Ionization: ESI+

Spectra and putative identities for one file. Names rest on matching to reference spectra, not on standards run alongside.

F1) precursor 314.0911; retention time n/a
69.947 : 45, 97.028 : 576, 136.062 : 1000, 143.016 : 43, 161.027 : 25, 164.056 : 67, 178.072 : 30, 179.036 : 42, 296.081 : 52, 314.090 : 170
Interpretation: [M+H]+ of 5'-Deoxy-5'-(methylsulfinyl)adenosine (C11H15N5O4S); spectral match. c1nc(N)c2ncn(C3OC(CS(C)=O)C(O)C3O)c2n1.
Annotated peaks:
97.028: C5H5O2+
136.062: C5H6N5+ protonated adenine
143.016: C6H7O2S+
164.056: C6H6N5O+
178.072: C7H8N5O+
314.090: C11H16N5O4S+ precursor

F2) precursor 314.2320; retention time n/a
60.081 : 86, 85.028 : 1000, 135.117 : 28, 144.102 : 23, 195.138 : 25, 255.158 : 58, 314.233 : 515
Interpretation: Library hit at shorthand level: CAR 10:1 | C17H32NO4 | [M]+.
Annotated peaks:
60.081: C3H10N+
85.028: C4H5O2+
135.117: C10H15+
255.158: C14H23O4+
314.233: C17H32NO4+ precursor

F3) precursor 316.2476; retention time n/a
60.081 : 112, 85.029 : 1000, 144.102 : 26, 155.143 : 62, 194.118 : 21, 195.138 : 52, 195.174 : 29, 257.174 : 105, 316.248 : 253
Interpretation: Lipid CAR 10:0 (C17H33NO4, [M+H]+), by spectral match.
Annotated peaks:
60.081: C3H10N+
85.029: C4H5O2+
144.102: C7H14NO2+
155.143: C10H19O+
257.174: C14H25O4+
316.248: C17H34NO4+ precursor

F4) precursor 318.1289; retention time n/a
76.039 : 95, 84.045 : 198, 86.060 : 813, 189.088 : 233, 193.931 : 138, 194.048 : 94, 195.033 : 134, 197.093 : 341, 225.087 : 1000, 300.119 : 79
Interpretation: Ion C12H20N3O7+, likely [M+H]+ of C12H19N3O7; structure open. (p = 0.92).
Possible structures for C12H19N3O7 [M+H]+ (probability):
NC(CCC(=O)O)C(=O)N1CCC(O)C1C(=O)NCC(=O)O (in silico), p=0.07
NC(CCC(=O)O)C(=O)N1CC(O)CC1C(=O)NCC(=O)O (in silico), p=0.06
other, p=0.87
Annotated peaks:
76.039: C2H6NO2+
84.045: C4H6NO+
86.060: C4H8NO+
189.088: C7H13N2O4+
197.093: C9H13N2O3+
225.087: C10H13N2O4+
300.119: C12H18N3O6+

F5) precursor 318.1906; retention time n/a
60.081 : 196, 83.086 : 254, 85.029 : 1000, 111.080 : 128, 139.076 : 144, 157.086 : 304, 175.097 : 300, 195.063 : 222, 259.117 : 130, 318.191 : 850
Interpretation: Level 3: CAR 8:1;O2 | C15H27NO6 | [M+H]+.
Annotated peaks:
60.081: C3H10N+
83.086: C6H11+
85.029: C4H5O2+
111.080: C7H11O+
139.076: C8H11O2+
157.086: C8H13O3+
175.097: C8H15O4+
259.117: C12H19O6+
318.191: C15H28NO6+ precursor

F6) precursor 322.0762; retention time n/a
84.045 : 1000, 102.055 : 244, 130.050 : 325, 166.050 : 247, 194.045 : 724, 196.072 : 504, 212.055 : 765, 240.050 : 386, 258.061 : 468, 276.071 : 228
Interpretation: Ion C11H16NO10+, likely [M+H]+ of C11H15NO10; structure open. (p = 0.97).
Possible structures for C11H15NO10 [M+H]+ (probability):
O=C(O)CCC(NC(=O)CC(O)(CC(=O)O)C(=O)O)C(=O)O, p=0.30
O=C(O)CCC(NC(=O)C(O)(CC(=O)O)CC(=O)O)C(=O)O, p=0.23
NC(CCC(=O)O)C(=O)OC(CC(=O)O)(CC(=O)O)C(=O)O, p=0.05
other, p=0.42
Annotated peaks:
84.045: C4H6NO+
102.055: C4H8NO2+
130.050: C5H8NO3+
166.050: C8H8NO3+
194.045: C9H8NO4+
212.055: C9H10NO5+
240.050: C10H10NO6+
258.061: C10H12NO7+
276.071: C10H14NO8+

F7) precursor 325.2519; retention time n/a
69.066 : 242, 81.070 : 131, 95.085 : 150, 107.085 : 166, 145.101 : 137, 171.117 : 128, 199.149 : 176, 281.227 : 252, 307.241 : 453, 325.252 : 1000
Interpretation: Composition C23H33O+; not identified further. (p = 0.95).
Annotated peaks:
81.070: C6H9+
95.085: C7H11+
107.085: C8H11+
145.101: C11H13+
171.117: C13H15+
199.149: C15H19+
281.227: C21H29+
307.241: C23H31+
325.252: C23H33O+ precursor

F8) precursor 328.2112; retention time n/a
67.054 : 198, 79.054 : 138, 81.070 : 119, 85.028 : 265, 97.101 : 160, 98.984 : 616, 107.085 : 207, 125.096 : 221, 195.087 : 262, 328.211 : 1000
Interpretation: [M+H]+ of CAR 10:2;O, C17H29NO5 (rule-based lipid annotation).
Annotated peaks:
67.054: C5H7+
79.054: C6H7+
81.070: C6H9+
85.028: C4H5O2+
97.101: C7H13+
107.085: C8H11+
125.096: C8H13O+
328.211: C17H30NO5+ precursor

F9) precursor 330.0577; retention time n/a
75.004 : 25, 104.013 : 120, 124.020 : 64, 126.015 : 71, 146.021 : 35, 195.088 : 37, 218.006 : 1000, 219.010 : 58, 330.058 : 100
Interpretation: Ion C14H11F3NO5+, likely [M+H]+ of C14H10F3NO5; structure open. (p = 0.99).
Possible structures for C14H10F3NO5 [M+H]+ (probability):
Nitisinone, O=C1CCCC(=O)C1C(=O)c1ccc(C(F)(F)F)cc1[N+](=O)[O-], p=0.32
other, p=0.68
Annotated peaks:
218.006: C8H3F3NO3+
330.058: C14H11F3NO5+ precursor

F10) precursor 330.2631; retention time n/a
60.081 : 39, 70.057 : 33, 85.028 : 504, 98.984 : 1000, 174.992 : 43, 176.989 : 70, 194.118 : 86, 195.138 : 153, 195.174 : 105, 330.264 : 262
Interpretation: Fragments are those of a acylcarnitine. Mass fits CAR 11:0, C18H35NO4, as [M+H]+.
Annotated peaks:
85.028: C4H5O2+
195.174: C13H23O+
330.264: C18H36NO4+ precursor

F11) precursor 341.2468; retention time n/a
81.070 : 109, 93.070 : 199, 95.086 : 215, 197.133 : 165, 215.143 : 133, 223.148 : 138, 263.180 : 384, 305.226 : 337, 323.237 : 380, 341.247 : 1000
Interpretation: Composition C23H33O2+; not identified further. (p = 1.00).
Annotated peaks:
81.070: C6H9+
93.070: C7H9+
95.086: C7H11+
197.133: C15H17+
215.143: C15H19O+
223.148: C17H19+
263.180: C20H23+
305.226: C23H29+
323.237: C23H31O+
341.247: C23H33O2+ precursor

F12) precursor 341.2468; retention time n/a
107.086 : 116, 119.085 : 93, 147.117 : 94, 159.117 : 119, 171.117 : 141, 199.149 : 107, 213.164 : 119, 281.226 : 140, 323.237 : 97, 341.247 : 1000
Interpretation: Composition C23H33O2+; not identified further. Class: Steroids and steroid derivatives. (p = 1.00).
Annotated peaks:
107.086: C8H11+
119.085: C9H11+
147.117: C11H15+
159.117: C12H15+
171.117: C13H15+
199.149: C15H19+
213.164: C16H21+
281.226: C21H29+
323.237: C23H31O+
341.247: C23H33O2+ precursor

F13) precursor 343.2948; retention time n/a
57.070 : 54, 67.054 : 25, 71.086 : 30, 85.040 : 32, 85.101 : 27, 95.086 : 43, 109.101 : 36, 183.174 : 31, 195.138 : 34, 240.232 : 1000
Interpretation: Lauramidopropyl betaine, C19H38N2O3, [M+H]+, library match (level 2). SMILES [O-]C(=O)C[N+](C)(C)CCCNC(=O)CCCCCCCCCCC The spectrum does not place double bonds or branches.
Annotated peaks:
57.070: C4H9+
67.054: C5H7+
71.086: C5H11+
85.101: C6H13+
95.086: C7H11+
109.101: C8H13+
183.174: C12H23O+
240.232: C15H30NO+

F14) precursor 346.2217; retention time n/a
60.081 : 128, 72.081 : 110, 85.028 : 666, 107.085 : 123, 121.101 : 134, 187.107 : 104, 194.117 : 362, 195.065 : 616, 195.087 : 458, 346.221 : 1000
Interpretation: Fragments are those of a acylcarnitine. Mass fits CAR 10:1;O2, C17H31NO6, as [M+H]+.
Annotated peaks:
60.081: C3H10N+
72.081: C4H10N+
85.028: C4H5O2+
107.085: C8H11+
121.101: C9H13+
195.087: C7H15O6+
346.221: C17H32NO6+ precursor

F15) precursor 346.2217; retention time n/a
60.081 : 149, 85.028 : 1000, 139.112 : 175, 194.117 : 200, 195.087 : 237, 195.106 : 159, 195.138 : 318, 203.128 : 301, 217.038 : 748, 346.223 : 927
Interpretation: acylcarnitine; CAR 10:1;O2; C17H31NO6; [M+H]+.
Annotated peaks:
60.081: C3H10N+
85.028: C4H5O2+
139.112: C9H15O+
195.138: C12H19O2+
203.128: C10H19O4+
346.223: C17H32NO6+ precursor

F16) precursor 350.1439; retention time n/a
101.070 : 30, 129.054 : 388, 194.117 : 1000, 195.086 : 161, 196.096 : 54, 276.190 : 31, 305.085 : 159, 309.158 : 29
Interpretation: Level 4: C14H24NO9+.
Annotated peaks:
129.054: C6H9O3+
194.117: C11H16NO2+
195.086: C7H15O6+
196.096: C10H14NO3+

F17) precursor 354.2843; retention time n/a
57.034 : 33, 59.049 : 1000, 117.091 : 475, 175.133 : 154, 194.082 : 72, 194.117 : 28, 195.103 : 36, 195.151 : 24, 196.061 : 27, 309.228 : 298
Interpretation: Ion C17H40NO6+, likely [M+NH4]+ of C17H36O6; structure open. Class: Organooxygen compounds. (p = 0.96).
Possible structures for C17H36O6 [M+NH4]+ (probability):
CCOCC(C)OCC(C)OCC(C)OCC(C)OCC(C)O, p=0.46
CCOC(C)COC(C)COC(C)COC(C)COC(C)CO, p=0.29
other, p=0.25
Annotated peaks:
59.049: C3H7O+
117.091: C6H13O2+
175.133: C9H19O3+
309.228: C15H33O6+

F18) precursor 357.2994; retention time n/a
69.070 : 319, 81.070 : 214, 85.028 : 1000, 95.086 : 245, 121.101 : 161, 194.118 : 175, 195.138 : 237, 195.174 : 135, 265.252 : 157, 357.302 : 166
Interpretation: Ion C21H41O4+, likely [M+H]+ of C21H40O4; structure open. (p = 0.91).
Annotated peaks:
69.070: C5H9+
81.070: C6H9+
85.028: C4H5O2+
95.086: C7H11+
121.101: C9H13+
195.138: C12H19O2+
195.174: C13H23O+
265.252: C18H33O+
357.302: C21H41O4+ precursor

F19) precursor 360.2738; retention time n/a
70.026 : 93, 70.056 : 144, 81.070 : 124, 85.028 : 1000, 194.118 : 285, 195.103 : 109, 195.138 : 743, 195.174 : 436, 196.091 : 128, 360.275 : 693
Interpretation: Level 3: CAR 12:0;O | C19H37NO5 | [M+H]+.
Annotated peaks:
81.070: C6H9+
85.028: C4H5O2+
194.118: C11H16NO2+
195.138: C12H19O2+
195.174: C13H23O+
360.275: C19H38NO5+ precursor

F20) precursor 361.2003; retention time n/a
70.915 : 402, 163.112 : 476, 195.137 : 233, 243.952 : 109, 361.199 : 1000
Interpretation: Composition C21H29O5+; not identified further. (p = 0.93).
Annotated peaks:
163.112: C11H15O+
195.137: C12H19O2+
361.199: C21H29O5+ precursor
